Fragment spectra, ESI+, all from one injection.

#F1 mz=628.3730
mz[134.058]=34
mz[136.042]=32
mz[404.124]=150 = C22H18N3O5+
mz[404.142]=29
mz[481.414]=19
mz[516.226]=106
mz[516.250]=70 = C30H34N3O5+ (loss of C8H16)
mz[516.276]=47 = C32H38NO5+ (loss of C6H12N2)
mz[628.373]=999 = C38H50N3O5+ precursor
Assignment: Ion C38H50N3O5+, likely [M+H]+ of C38H49N3O5; structure open. Likely class: Phenol ethers. Confidence 0.99. Observed at 37.2 min.
Candidates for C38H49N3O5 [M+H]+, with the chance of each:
- Bemotrizinol, CCCCC(CC)COc1ccc(-c2nc(-c3ccc(OC)cc3)nc(-c3ccc(OCC(CC)CCCC)cc3O)n2)c(O)c1 (0.30)
- CCC(CC)CC(C)Oc1ccc(-c2nc(-c3ccc(OC)cc3)nc(-c3ccc(OC(C)CC(CC)CC)cc3O)n2)c(O)c1 (0.03)
- CCCCCC(CC)Oc1ccc(-c2nc(-c3ccc(OC)cc3)nc(-c3ccc(OC(CC)CCCCC)cc3O)n2)c(O)c1 (0.03)
- other (0.64)

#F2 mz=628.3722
mz[134.058]=22
mz[136.037]=44
mz[404.125]=170 = C22H18N3O5+
mz[516.246]=147 = C30H34N3O5+ (loss of C8H16)
mz[628.373]=999 = C38H50N3O5+ precursor
Assignment: C38H49N3O5, seen as [M+H]+; assigned to Bemotrizinol, CCCCC(CC)COc1ccc(-c2nc(-c3ccc(OC)cc3)nc(-c3ccc(OCC(CC)CCCC)cc3O)n2)c(O)c1. Likely class: Phenol ethers. Confidence 0.94. Observed at 37.3 min.
Candidates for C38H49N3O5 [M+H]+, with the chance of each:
- Bemotrizinol, CCCCC(CC)COc1ccc(-c2nc(-c3ccc(OC)cc3)nc(-c3ccc(OCC(CC)CCCC)cc3O)n2)c(O)c1 (0.94)
- other (0.06)

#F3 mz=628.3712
mz[134.056]=19 = C3H8N3O3+
mz[136.038]=42 = C7H6NO2+
mz[248.177]=9 = C14H22N3O+
mz[404.123]=141 = C22H18N3O5+
mz[516.215]=6
mz[516.250]=133 = C30H34N3O5+ (loss of C8H16)
mz[626.387]=6
mz[628.371]=999 = C38H50N3O5+ precursor
Assignment: C38H49N3O5, seen as [M+H]+; assigned to Bemotrizinol, CCCCC(CC)COc1ccc(-c2nc(-c3ccc(OC)cc3)nc(-c3ccc(OCC(CC)CCCC)cc3O)n2)c(O)c1. Likely class: Phenol ethers. Confidence 0.94. Observed at 37.3 min.
Candidates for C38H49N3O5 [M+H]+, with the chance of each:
- Bemotrizinol, CCCCC(CC)COc1ccc(-c2nc(-c3ccc(OC)cc3)nc(-c3ccc(OCC(CC)CCCC)cc3O)n2)c(O)c1 (0.94)
- other (0.06)

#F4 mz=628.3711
mz[134.061]=22 = C8H8NO+
mz[136.040]=46 = C7H6NO2+
mz[248.165]=20 = C15H22NO2+
mz[404.124]=148 = C22H18N3O5+
mz[516.250]=216 = C30H34N3O5+ (loss of C8H16)
mz[626.346]=8
mz[626.377]=15
mz[628.370]=999 = C38H50N3O5+ precursor
Assignment: Putatively Bemotrizinol (C38H49N3O5, [M+H]+): CCCCC(CC)COc1ccc(-c2nc(-c3ccc(OC)cc3)nc(-c3ccc(OCC(CC)CCCC)cc3O)n2)c(O)c1 No standard was run, so an isomer is possible. (Benzenoids > Phenol ethers). Observed at 37.4 min.

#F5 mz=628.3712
mz[134.060]=24 = C8H8NO+
mz[136.040]=40 = C7H6NO2+
mz[248.161]=14 = C10H22N3O4+
mz[404.123]=201 = C22H18N3O5+
mz[516.255]=152
mz[628.374]=999 = C38H50N3O5+ precursor
Assignment: C38H49N3O5, seen as [M+H]+. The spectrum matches Bemotrizinol, CCCCC(CC)COc1ccc(-c2nc(-c3ccc(OC)cc3)nc(-c3ccc(OCC(CC)CCCC)cc3O)n2)c(O)c1 (MSI level 2). Class: Benzenoids / Phenol ethers. Observed at 37.5 min.

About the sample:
Source given for the study: vinegar
Mass spectrometer: Agilent 5977B,  TripleTOF5600
Sample: material: commercial vinegar
Data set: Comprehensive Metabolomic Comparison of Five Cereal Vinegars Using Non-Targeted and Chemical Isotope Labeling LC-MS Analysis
